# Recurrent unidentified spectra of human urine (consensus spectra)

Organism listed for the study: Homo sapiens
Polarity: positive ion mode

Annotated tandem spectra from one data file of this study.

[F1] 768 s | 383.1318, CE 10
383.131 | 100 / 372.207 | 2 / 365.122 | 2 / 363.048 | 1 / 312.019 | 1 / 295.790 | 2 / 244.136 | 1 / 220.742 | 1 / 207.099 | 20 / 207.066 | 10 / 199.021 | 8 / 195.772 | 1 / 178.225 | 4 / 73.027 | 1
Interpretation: C16H24NaO9+; most likely C16H24O9 as [M+Na]+. No structure assigned.
Peak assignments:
199.021 C6H8NaO6+
207.066 C11H11O4+
207.099 C10H16NaO3+
365.122 C16H22NaO8+ loss of H2O
383.131 precursor

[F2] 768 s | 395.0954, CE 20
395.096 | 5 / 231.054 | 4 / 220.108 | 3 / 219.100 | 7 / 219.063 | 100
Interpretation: C16H20NaO10+; most likely C16H20O10 as [M+Na]+. No structure assigned. Likely class: Organooxygen compounds.
Peak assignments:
219.063 C10H12NaO4+
219.100 C11H16NaO3+
395.096 precursor

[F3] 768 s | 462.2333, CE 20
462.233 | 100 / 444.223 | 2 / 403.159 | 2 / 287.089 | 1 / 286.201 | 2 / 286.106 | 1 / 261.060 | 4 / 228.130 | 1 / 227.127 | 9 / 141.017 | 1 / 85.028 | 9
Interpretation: The ion is C21H36NO10+. Likely class: Fatty Acyls.
Peak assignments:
85.028 C4H5O2+
227.127 C12H19O4+
261.060 C10H13O8+
286.201 C15H28NO4+
403.159 C18H27O10+ loss of C3H9N
444.223 C21H34NO9+ loss of H2O
462.233 precursor

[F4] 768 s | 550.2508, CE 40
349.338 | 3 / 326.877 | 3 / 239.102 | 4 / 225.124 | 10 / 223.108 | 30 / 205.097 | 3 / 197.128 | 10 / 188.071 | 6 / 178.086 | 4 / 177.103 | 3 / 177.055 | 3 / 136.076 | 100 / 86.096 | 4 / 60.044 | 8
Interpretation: The ion is C25H36N5O9+. Likely class: Polypeptides.
Peak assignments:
60.044 C2H6NO+
136.076 C8H10NO+
178.086 C10H12NO2+
188.071 C11H10NO2+
197.128 C10H17N2O2+
223.108 C11H15N2O3+
225.124 C11H17N2O3+

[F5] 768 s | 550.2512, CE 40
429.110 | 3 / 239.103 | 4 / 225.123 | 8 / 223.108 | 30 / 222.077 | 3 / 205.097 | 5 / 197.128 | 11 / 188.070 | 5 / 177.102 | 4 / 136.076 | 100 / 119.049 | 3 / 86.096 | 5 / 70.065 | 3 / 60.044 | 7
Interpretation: The ion is C25H36N5O9+. Likely class: Polypeptides.
Peak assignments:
60.044 C2H6NO+
86.096 C5H12N+
136.076 C8H10NO+
188.070 C11H10NO2+
197.128 C10H17N2O2+
205.097 C11H13N2O2+
223.108 C11H15N2O3+
225.123 C11H17N2O3+

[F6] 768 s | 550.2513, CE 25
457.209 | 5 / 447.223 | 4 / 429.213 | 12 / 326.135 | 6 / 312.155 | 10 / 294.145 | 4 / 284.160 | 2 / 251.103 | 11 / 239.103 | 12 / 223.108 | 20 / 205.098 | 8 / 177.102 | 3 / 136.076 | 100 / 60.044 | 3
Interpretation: C25H36N5O9+; most likely C25H35N5O9 as [M+H]+. No structure assigned. Likely class: Polypeptides.
Possible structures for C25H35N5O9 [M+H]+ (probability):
CC(C)CC(NC(=O)C1CCC(=O)N1)C(=O)NC(CO)C(=O)NC(Cc1ccc(O)cc1)C(=O)NCC(=O)O (in silico) (0.12)
CCC(C)C(NC(=O)C1CCC(=O)N1)C(=O)NC(CO)C(=O)NC(Cc1ccc(O)cc1)C(=O)NCC(=O)O (in silico) (0.04)
something else (0.84)
Peak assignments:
136.076 C8H10NO+
205.098 C11H13N2O2+
223.108 C11H15N2O3+
239.103 C11H15N2O4+
251.103 C12H15N2O4+
294.145 C14H20N3O4+
312.155 C14H22N3O5+
326.135 C14H20N3O6+
447.223 C22H31N4O6+
457.209 C23H29N4O6+ loss of C2H7NO3

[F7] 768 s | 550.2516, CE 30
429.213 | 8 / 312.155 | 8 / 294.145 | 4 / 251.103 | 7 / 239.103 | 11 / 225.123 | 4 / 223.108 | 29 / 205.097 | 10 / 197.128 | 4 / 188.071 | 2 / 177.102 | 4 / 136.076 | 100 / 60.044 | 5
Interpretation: C25H36N5O9+; most likely C25H35N5O9 as [M+H]+. No structure assigned. Likely class: Polypeptides.
Possible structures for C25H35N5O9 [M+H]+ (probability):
CC(C)CC(NC(=O)C1CCC(=O)N1)C(=O)NC(CO)C(=O)NC(Cc1ccc(O)cc1)C(=O)NCC(=O)O (in silico) (0.12)
CCC(C)C(NC(=O)C1CCC(=O)N1)C(=O)NC(CO)C(=O)NC(Cc1ccc(O)cc1)C(=O)NCC(=O)O (in silico) (0.04)
something else (0.84)
Peak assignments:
60.044 C2H6NO+
136.076 C8H10NO+
177.102 C10H13N2O+
205.097 C11H13N2O2+
223.108 C11H15N2O3+
225.123 C11H17N2O3+
239.103 C11H15N2O4+
251.103 C12H15N2O4+
312.155 C14H22N3O5+

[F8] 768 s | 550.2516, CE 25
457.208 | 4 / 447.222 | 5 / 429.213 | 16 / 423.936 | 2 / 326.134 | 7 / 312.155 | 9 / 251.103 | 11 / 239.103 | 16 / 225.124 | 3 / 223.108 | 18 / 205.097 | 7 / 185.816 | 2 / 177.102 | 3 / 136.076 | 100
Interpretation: C25H36N5O9+; most likely C25H35N5O9 as [M+H]+. No structure assigned. Likely class: Polypeptides.
Possible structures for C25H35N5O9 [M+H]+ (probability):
CC(C)CC(NC(=O)C1CCC(=O)N1)C(=O)NC(CO)C(=O)NC(Cc1ccc(O)cc1)C(=O)NCC(=O)O (in silico) (0.12)
CCC(C)C(NC(=O)C1CCC(=O)N1)C(=O)NC(CO)C(=O)NC(Cc1ccc(O)cc1)C(=O)NCC(=O)O (in silico) (0.04)
something else (0.84)
Peak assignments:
136.076 C8H10NO+
205.097 C11H13N2O2+
223.108 C11H15N2O3+
239.103 C11H15N2O4+
251.103 C12H15N2O4+
312.155 C14H22N3O5+

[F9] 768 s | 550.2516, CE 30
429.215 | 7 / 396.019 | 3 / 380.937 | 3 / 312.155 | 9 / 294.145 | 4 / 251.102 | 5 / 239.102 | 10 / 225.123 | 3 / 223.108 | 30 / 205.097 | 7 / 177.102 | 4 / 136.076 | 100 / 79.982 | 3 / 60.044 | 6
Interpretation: C25H36N5O9+; most likely C25H35N5O9 as [M+H]+. No structure assigned. Likely class: Polypeptides.
Possible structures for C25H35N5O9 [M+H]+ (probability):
CC(C)CC(NC(=O)C1CCC(=O)N1)C(=O)NC(CO)C(=O)NC(Cc1ccc(O)cc1)C(=O)NCC(=O)O (in silico) (0.12)
CCC(C)C(NC(=O)C1CCC(=O)N1)C(=O)NC(CO)C(=O)NC(Cc1ccc(O)cc1)C(=O)NCC(=O)O (in silico) (0.04)
something else (0.84)
Peak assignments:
60.044 C2H6NO+
136.076 C8H10NO+
205.097 C11H13N2O2+
223.108 C11H15N2O3+
239.102 C11H15N2O4+
251.102 C12H15N2O4+
312.155 C14H22N3O5+
429.215 C22H29N4O5+

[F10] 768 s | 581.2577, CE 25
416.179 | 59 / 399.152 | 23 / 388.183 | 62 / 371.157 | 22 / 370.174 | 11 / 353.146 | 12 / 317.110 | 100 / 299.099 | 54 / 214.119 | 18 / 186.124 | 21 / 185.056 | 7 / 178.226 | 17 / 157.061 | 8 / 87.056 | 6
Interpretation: C25H37N6O10+; most likely C25H36N6O10 as [M+H]+. No structure assigned. Likely class: Carboxylic acids and derivatives.
Peak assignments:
87.056 C3H7N2O+
157.061 C6H9N2O3+
185.056 C7H9N2O4+
186.124 C8H16N3O2+
214.119 C9H16N3O3+
299.099 C11H15N4O6+
317.110 C11H17N4O7+
353.146 C15H21N4O6+
370.174 C17H26N2O7+•
371.157 C15H23N4O7+
388.183 C15H26N5O7+
399.152 C16H23N4O8+
416.179 C16H26N5O8+

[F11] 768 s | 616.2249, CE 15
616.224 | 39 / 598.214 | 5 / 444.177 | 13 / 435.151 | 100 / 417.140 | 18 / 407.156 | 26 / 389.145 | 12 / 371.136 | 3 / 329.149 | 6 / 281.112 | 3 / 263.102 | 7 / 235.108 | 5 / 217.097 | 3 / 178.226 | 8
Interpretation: C28H34N5O11+; most likely C28H33N5O11 as [M+H]+. No structure assigned.
Possible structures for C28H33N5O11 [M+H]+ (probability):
NC(CC(=O)O)C(=O)NCC(=O)NC(CC(=O)O)C(=O)NC(Cc1ccccc1)C(=O)NC(Cc1ccc(O)cc1)C(=O)O (in silico) (0.14)
something else (0.86)
Peak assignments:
235.108 C12H15N2O3+
389.145 C17H25O10+
417.140 C18H25O11+
435.151 C19H23N4O8+
444.177 C22H26N3O7+
598.214 C28H32N5O10+ loss of H2O
616.224 precursor

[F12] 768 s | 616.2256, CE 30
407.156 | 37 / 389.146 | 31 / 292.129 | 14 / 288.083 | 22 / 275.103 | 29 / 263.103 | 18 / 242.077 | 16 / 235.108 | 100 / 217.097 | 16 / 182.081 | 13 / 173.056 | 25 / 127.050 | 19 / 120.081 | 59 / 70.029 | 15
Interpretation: C28H34N5O11+; most likely C28H33N5O11 as [M+H]+. No structure assigned. Likely class: Polypeptides.
Possible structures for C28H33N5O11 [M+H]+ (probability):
NC(CC(=O)O)C(=O)NCC(=O)NC(CC(=O)O)C(=O)NC(Cc1ccccc1)C(=O)NC(Cc1ccc(O)cc1)C(=O)O (in silico) (0.21)
something else (0.79)
Peak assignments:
70.029 C3H4NO+
120.081 C8H10N+
127.050 C5H7N2O2+
173.056 C6H9N2O4+
182.081 C9H12NO3+
217.097 C12H13N2O2+
235.108 C12H15N2O3+
242.077 C9H12N3O5+
263.103 C13H15N2O4+
275.103 C14H15N2O4+
288.083 C10H14N3O7+
292.129 C14H18N3O4+

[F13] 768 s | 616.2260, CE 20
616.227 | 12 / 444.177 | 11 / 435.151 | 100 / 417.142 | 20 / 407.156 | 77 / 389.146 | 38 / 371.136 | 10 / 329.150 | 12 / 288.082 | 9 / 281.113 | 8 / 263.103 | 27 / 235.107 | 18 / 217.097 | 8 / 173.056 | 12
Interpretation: C28H34N5O11+; most likely C28H33N5O11 as [M+H]+. No structure assigned.
Possible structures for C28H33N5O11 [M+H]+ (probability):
NC(CC(=O)O)C(=O)NCC(=O)NC(CC(=O)O)C(=O)NC(Cc1ccccc1)C(=O)NC(Cc1ccc(O)cc1)C(=O)O (in silico) (0.14)
something else (0.86)
Peak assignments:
173.056 C6H9N2O4+
217.097 C12H13N2O2+
235.107 C12H15N2O3+
263.103 C13H15N2O4+
281.113 C13H17N2O5+
329.150 C18H21N2O4+
371.136 C18H19N4O5+
417.142 C19H21N4O7+
435.151 C19H23N4O8+
444.177 C22H26N3O7+
616.227 precursor

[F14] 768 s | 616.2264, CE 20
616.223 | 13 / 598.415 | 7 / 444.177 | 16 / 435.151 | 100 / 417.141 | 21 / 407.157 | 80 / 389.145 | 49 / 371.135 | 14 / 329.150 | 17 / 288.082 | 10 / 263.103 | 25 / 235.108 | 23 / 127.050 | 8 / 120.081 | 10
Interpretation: C28H34N5O11+; most likely C28H33N5O11 as [M+H]+. No structure assigned.
Possible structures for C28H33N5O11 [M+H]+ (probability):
NC(CC(=O)O)C(=O)NCC(=O)NC(CC(=O)O)C(=O)NC(Cc1ccccc1)C(=O)NC(Cc1ccc(O)cc1)C(=O)O (in silico) (0.14)
something else (0.86)
Peak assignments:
120.081 C8H10N+
127.050 C5H7N2O2+
235.108 C12H15N2O3+
263.103 C13H15N2O4+
329.150 C18H21N2O4+
389.145 C17H25O10+
435.151 C19H23N4O8+
444.177 C22H26N3O7+
616.223 precursor

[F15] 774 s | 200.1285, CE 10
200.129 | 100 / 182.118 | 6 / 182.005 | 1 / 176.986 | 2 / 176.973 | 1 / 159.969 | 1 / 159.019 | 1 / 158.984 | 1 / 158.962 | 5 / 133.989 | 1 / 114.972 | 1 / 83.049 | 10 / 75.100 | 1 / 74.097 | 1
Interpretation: The ion is C10H18NO3+.
Peak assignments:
74.097 C4H12N+
83.049 C5H7O+
182.118 C10H16NO2+ loss of H2O
200.129 precursor

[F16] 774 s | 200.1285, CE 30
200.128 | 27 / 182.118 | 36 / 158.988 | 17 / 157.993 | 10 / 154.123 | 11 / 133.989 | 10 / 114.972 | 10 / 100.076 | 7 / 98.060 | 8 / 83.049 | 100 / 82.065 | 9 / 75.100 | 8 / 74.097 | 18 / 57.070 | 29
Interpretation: The ion is C10H18NO3+.
Peak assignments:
57.070 C4H9+
74.097 C4H12N+
82.065 C5H8N+
83.049 C5H7O+
98.060 C5H8NO+
100.076 C5H10NO+
154.123 C9H16NO+ loss of CH2O2
182.118 C10H16NO2+ loss of H2O
200.128 precursor

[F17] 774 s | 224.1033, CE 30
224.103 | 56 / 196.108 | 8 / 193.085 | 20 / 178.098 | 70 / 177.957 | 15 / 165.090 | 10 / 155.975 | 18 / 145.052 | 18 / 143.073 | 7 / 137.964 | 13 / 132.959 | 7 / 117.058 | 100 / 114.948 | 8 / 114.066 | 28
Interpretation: Tentative composition C10H14N3O3+.
Peak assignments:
114.066 C4H8N3O+
117.058 C8H7N+•
145.052 C9H7NO+•
165.090 C8H11N3O+•
178.098 C9H12N3O+ loss of CH2O2
193.085 C9H11N3O2+•
196.108 C9H14N3O2+ loss of CO
224.103 precursor

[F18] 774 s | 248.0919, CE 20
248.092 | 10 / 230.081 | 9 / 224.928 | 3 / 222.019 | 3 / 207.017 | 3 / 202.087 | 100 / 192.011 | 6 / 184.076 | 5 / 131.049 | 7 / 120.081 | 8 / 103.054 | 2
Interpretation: The ion is C13H14NO4+.
Peak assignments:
120.081 C8H10N+
131.049 C9H7O+
184.076 C12H10NO+ loss of CH2O2 + H2O
202.087 C12H12NO2+ loss of CH2O2
230.081 C13H12NO3+ loss of H2O
248.092 precursor

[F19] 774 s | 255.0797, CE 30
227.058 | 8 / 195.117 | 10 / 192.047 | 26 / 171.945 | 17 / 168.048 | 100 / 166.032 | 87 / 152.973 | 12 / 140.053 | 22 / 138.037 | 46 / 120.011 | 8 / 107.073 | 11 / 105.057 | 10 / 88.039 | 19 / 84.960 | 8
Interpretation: C11H15N2O3S+; most likely C11H14N2O3S as [M+H]+. No structure assigned.
Peak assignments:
88.039 C3H6NO2+
107.073 C7H9N+•
120.011 C3H6NO2S+
138.037 C7H8NS+
140.053 C7H10NS+
166.032 C8H8NOS+ loss of C3H7NO2
168.048 C8H10NOS+ loss of C3H5NO2
192.047 C10H10NOS+ loss of CH5NO2

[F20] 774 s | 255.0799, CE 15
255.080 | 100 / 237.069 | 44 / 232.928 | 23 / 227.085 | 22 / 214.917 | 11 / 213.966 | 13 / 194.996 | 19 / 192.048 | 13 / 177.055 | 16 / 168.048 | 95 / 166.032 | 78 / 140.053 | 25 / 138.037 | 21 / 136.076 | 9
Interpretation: Tentative composition C11H15N2O3S+.
Peak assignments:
136.076 C8H10NO+
138.037 C7H8NS+
140.053 C7H10NS+
166.032 C8H8NOS+ loss of C3H7NO2
168.048 C8H10NOS+ loss of C3H5NO2
177.055 C10H9O3+ loss of CH6N2S
192.048 C10H10NOS+ loss of CH5NO2
227.085 C10H15N2O2S+ loss of CO
237.069 C11H13N2O2S+ loss of H2O
255.080 precursor

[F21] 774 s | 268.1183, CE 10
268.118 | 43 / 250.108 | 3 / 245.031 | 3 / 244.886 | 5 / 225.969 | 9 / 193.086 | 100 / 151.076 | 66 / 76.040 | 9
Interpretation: The ion is C13H18NO5+.
Peak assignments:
76.040 C2H6NO2+
151.076 C9H11O2+
193.086 C11H13O3+ loss of C2H5NO2
268.118 precursor

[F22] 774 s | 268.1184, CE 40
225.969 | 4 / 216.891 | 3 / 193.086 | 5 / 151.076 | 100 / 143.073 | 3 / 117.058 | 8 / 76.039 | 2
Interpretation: The ion is C13H18NO5+.
Peak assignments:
151.076 C9H11O2+
193.086 C11H13O3+ loss of C2H5NO2

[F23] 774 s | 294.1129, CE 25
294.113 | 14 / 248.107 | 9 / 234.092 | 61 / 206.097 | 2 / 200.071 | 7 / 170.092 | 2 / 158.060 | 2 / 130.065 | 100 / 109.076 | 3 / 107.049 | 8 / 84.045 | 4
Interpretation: C18H16NO3+; most likely C18H15NO3 as [M+H]+. No structure assigned.
Peak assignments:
84.045 C4H6NO+
107.049 C7H7O+
130.065 C9H8N+
200.071 C12H10NO2+ loss of C6H6O
234.092 C16H12NO+ loss of C2H4O2
248.107 C17H14NO+ loss of CH2O2
294.113 precursor

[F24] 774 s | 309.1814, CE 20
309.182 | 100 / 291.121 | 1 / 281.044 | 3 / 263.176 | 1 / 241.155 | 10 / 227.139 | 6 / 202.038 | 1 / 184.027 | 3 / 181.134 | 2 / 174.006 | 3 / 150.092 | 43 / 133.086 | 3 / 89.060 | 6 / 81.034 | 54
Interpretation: C16H25N2O4+; most likely C16H24N2O4 as [M+H]+. No structure assigned. Likely class: Carboxylic acids and derivatives.
Possible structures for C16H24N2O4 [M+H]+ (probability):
CCC(C)C(NC(=O)C1CCCN1Cc1ccco1)C(=O)O (in silico) (0.07)
CC(C)CC(NC(=O)C1CCCN1Cc1ccco1)C(=O)O (in silico) (0.04)
something else (0.89)
Peak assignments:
81.034 C5H5O+
150.092 C9H12NO+
181.134 C10H17N2O+
227.139 C11H19N2O3+ loss of C5H6O
241.155 C12H21N2O3+ loss of C4H4O
309.182 precursor

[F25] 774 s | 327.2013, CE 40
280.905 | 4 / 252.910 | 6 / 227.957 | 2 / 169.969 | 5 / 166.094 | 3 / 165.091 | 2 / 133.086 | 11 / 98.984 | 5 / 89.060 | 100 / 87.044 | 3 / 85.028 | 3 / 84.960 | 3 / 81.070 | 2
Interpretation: [M+H]+ of C14H30O8: heptaethylene glycol, OCCOCCOCCOCCOCCOCCOCCO. Likely class: Organooxygen compounds.
Possible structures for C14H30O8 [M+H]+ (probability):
heptaethylene glycol, OCCOCCOCCOCCOCCOCCOCCO (0.97)
something else (0.03)
Peak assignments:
89.060 C4H9O2+ from *CCOCCO
133.086 C6H13O3+ from *CCOCCOCCO

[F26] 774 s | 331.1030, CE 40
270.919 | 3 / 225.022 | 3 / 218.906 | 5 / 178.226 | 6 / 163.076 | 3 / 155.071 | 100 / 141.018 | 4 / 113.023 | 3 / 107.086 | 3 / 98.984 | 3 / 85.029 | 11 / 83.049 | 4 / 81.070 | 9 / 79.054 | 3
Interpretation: C14H19O9+; most likely C14H18O9 as [M+H]+. No structure assigned. Likely class: Organooxygen compounds.
Peak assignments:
81.070 C6H9+
85.029 C4H5O2+
155.071 C8H11O3+

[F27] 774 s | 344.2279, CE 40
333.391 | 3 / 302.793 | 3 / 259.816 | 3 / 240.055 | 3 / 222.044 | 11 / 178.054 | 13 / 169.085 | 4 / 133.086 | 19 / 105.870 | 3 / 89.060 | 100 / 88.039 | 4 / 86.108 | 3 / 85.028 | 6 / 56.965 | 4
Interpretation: [M+NH4]+ of C14H30O8: heptaethylene glycol, OCCOCCOCCOCCOCCOCCOCCO. Likely class: Organooxygen compounds.
Possible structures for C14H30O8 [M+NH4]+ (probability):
heptaethylene glycol, OCCOCCOCCOCCOCCOCCOCCO (0.92)
something else (0.08)
Peak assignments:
85.028 C4H5O2+
89.060 C4H9O2+ from *CCOCCO
133.086 C6H13O3+ from *CCOCCOCCO

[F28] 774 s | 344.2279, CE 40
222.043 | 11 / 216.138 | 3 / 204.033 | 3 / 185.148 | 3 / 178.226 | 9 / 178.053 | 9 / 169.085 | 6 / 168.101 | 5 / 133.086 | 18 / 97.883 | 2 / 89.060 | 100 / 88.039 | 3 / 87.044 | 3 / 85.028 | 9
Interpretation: [M+NH4]+ of C14H30O8: heptaethylene glycol, OCCOCCOCCOCCOCCOCCOCCO. Likely class: Organooxygen compounds.
Possible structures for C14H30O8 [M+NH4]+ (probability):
heptaethylene glycol, OCCOCCOCCOCCOCCOCCOCCO (0.93)
something else (0.07)
Peak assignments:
85.028 C4H5O2+
89.060 C4H9O2+ from *CCOCCO
133.086 C6H13O3+ from *CCOCCOCCO
168.101 C9H14NO2+
169.085 C9H13O3+

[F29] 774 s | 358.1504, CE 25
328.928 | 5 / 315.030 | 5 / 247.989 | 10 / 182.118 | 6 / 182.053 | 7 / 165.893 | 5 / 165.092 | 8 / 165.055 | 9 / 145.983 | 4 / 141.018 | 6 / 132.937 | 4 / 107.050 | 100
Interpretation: C16H24NO8+; most likely C16H20O8 as [M+NH4]+. No structure assigned. Likely class: Organooxygen compounds.
Possible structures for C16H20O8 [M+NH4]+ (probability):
CC(=O)CCc1ccc(OC2OC(C(=O)O)C(O)C(O)C2O)cc1 (in silico) (0.15)
something else (0.85)
Peak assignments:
107.050 C7H7O+
141.018 C6H5O4+
165.055 C9H9O3+
165.092 C10H13O2+
182.118 C10H16NO2+

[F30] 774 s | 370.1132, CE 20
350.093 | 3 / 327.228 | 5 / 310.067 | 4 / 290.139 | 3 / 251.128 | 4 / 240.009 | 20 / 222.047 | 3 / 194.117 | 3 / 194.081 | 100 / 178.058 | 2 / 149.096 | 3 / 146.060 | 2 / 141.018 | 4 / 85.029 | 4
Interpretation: The ion is C16H20NO9+.
Peak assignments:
141.018 C6H5O4+
194.081 C10H12NO3+
251.128 C14H19O4+
